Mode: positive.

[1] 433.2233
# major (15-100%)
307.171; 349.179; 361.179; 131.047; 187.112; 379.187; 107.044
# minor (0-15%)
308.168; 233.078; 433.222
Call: C24H33O7+; most likely C24H32O7 as [M+H]+. No structure assigned. (p = 0.97). tR 182 s.
Assigned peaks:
  131.047 C9H7O+
  187.112 C13H15O+
  233.078 C13H13O4+
  349.179 C23H25O3+
  361.179 C24H25O3+
  379.187 C24H27O4+

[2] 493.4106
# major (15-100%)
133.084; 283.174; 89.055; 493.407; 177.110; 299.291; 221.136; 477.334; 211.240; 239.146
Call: C27H57O7+; most likely C27H56O7 as [M+H]+. No structure assigned. Class: Organooxygen compounds. (p = 0.95). tR 331 s.
Assigned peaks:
  211.240 C15H31+
  239.146 C10H23O6+
  283.174 C12H27O7+
  299.291 C19H39O2+
  493.407 C27H57O7+ (precursor)
Structure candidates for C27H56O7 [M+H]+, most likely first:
  CCCCCCCCCCCCCCCOCCOCCOCCOCCOCCOCCO, p=0.45
  CC(C)CCCC(C)CCCC(C)CCOCCOCCOCCOCCOCCOCCO, p=0.04
  other, p=0.51

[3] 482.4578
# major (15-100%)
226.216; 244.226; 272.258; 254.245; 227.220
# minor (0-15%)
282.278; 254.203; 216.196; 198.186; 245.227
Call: C30H60NO3+; most likely C30H59NO3 as [M+H]+. No structure assigned. Class: Fatty Acyls. (p = 0.93). tR 421 s.
Assigned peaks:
  198.186 C12H24NO+
  216.196 C12H26NO2+
  226.216 C14H28NO+
  244.226 C14H30NO2+
  254.245 C16H32NO+
  272.258 C16H34NO2+
  282.278 C18H36NO+
Structure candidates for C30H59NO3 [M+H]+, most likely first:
  CCCCCCCCCCCCCCCC(=O)OCCNC(=O)CCCCCCCCCCC (in silico), p=0.16
  other, p=0.84

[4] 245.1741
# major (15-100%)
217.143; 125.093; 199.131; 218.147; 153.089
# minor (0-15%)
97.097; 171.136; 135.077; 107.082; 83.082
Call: [M+H]+, C13H24O4, C(CCCCC(=O)OCC)CCC(=O)OCC, Diethyl azelate [level 2]. tR 260 s.
Assigned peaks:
  171.136 C10H19O2+ (*CCCCCCCC(=O)OCC)
  199.131 C11H19O3+
  217.143 C11H21O4+

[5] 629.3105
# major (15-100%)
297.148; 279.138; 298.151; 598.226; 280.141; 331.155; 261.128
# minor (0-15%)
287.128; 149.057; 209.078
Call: Composition C38H45O8+; not identified further. (p = 0.99). tR 171 s.
Assigned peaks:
  209.078 C11H13O4+
  261.128 C19H17O+
  279.138 C19H19O2+
  287.128 C17H19O4+
  297.148 C19H21O3+
  331.155 C19H23O5+

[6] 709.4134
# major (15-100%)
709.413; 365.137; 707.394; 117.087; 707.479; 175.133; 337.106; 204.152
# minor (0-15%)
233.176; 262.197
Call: Precursor ion composition C41H51F2N8O+; no structure assigned. tR 354 s.
Assigned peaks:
  175.133 C7H16FN4+
  204.152 C9H19FN3O+
  337.106 C21H13N4O+
  365.137 C23H17N4O+
  709.413 C41H51F2N8O+ (precursor)

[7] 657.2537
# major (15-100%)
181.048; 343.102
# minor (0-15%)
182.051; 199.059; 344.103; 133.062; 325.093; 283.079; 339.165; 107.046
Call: Best ion formula, uncertain: C34H41O13+. (p = 0.83). tR 186 s.
Assigned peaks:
  181.048 C9H9O4+
  199.059 C9H11O5+
  283.079 C13H15O7+
  325.093 C15H17O8+
  343.102 C15H19O9+

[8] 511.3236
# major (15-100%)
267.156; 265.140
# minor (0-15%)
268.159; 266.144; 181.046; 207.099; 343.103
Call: Composition C26H48NaO8+; not identified further. (p = 0.98). tR 154 s.
Assigned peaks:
  181.046 C7H10NaO4+

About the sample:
Organism or sample type: Homo sapiens
Acquired on: maXis
Material: skin
Clinical group: healthy
Study: DrugMetabolism
Keywords: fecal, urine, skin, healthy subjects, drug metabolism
